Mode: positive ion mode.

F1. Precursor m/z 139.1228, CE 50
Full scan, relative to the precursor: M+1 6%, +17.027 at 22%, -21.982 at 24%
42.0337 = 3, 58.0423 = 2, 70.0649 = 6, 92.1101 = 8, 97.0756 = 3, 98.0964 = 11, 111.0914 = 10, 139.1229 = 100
Composition C8H15N2+; not identified further. Observed at 598 s.
Annotated peaks: 42.0337 C2H4N+ | 70.0649 C4H8N+ | 97.0756 C5H9N2+ | 98.0964 C6H12N+ | 111.0914 C6H11N2+ | 139.1229 C8H15N2+ (precursor)

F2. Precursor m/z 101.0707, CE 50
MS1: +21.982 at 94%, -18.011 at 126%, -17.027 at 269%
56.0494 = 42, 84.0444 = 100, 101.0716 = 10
Composition C4H9N2O+; not identified further. Observed at 598 s.
Annotated peaks: 56.0494 C3H6N+ | 84.0444 C4H6NO+ | 101.0716 C4H9N2O+ (precursor)

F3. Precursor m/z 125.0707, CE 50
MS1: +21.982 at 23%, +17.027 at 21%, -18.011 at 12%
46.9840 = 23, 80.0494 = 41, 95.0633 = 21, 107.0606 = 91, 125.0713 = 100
Ion C6H9N2O+, likely [M+H]+ of C6H8N2O; structure open. Observed at 598 s.
Annotated peaks: 80.0494 C5H6N+ | 107.0606 C6H7N2+ | 125.0713 C6H9N2O+ (precursor)

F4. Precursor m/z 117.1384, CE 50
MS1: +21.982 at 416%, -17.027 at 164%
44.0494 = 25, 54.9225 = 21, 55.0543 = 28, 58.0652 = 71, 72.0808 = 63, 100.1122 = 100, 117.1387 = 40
Ion C6H17N2+, likely [M+H]+ of C6H16N2; structure open. Observed at 598 s.
Annotated peaks: 44.0494 C2H6N+ | 55.0543 C4H7+ | 58.0652 C3H8N+ | 72.0808 C4H10N+ | 100.1122 C6H14N+ | 117.1387 C6H17N2+ (precursor)

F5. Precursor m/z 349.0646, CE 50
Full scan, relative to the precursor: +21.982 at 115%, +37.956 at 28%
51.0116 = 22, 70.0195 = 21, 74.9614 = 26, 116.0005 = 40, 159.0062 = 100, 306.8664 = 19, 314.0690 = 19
Unknown. Observed at 598 s.

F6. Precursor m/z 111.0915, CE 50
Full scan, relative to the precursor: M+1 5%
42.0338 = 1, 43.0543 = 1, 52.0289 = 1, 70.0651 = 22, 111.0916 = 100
Composition C6H11N2+; not identified further. Observed at 598 s.
Annotated peaks: 43.0543 C3H7+ | 70.0651 C4H8N+ | 111.0916 C6H11N2+ (precursor)

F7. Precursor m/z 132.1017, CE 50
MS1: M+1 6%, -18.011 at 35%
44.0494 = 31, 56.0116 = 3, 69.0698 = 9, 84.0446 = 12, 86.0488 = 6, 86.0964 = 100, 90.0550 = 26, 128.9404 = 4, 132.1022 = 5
Composition C6H14NO2+; not identified further. Class: Carboxylic acids and derivatives. Observed at 599 s.
Annotated peaks: 44.0494 C2H6N+ | 69.0698 C5H9+ | 84.0446 C4H6NO+ | 86.0964 C5H12N+ | 90.0550 C3H8NO2+ | 132.1022 C6H14NO2+ (precursor)

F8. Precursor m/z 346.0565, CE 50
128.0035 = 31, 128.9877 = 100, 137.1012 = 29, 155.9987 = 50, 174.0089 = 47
Not annotated. Observed at 599 s.

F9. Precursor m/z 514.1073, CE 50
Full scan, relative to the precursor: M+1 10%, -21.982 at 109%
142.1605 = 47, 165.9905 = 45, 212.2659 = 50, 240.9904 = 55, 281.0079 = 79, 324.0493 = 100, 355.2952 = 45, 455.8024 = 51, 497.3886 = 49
Unknown. Observed at 599 s.

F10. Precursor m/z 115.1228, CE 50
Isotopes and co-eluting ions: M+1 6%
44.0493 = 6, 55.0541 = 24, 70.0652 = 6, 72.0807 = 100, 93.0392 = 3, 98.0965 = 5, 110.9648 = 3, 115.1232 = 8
Ion C6H15N2+, likely [M+H]+ of C6H14N2; structure open. Observed at 600 s.
Annotated peaks: 44.0493 C2H6N+ | 55.0541 C4H7+ | 70.0652 C4H8N+ | 72.0807 C4H10N+ | 98.0965 C6H12N+ | 115.1232 C6H15N2+ (precursor)
Chance of each structure for C6H14N2 [M+H]+: 2,4,5-trimethylimidazolidine, CC1NC(C)C(C)N1 (0.05) | 2-methyl-1,3-diazepane, CC1NCCCCN1 (0.04) | N'-ethenylbutane-1,4-diamine, C=CNCCCCN (0.04) | 2-(aziridin-1-yl)-2-methylpropan-1-amine, CC(C)(CN)N1CC1 (0.03) | not listed (0.84)

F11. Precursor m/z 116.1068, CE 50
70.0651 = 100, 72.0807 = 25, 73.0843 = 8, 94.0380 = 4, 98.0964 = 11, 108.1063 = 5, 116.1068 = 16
Composition C6H14NO+; not identified further. Observed at 600 s.
Annotated peaks: 70.0651 C4H8N+ | 72.0807 C4H10N+ | 98.0964 C6H12N+ | 116.1068 C6H14NO+ (precursor)

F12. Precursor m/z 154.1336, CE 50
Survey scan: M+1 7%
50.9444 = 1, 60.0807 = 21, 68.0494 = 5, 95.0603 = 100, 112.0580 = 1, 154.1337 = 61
Composition C8H16N3+; not identified further. Possibly formed in the source. Observed at 601 s.
Annotated peaks: 60.0807 C3H10N+ | 68.0494 C4H6N+ | 95.0603 C5H7N2+ | 154.1337 C8H16N3+ (precursor)

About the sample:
Species: Homo sapiens (uninfected)
Mass spectrometer: Thermo Orbitrap Exploris 240
Material: red blood cells
Health: uninfected
Time: 12 h
Dose: 41 µM
Sample: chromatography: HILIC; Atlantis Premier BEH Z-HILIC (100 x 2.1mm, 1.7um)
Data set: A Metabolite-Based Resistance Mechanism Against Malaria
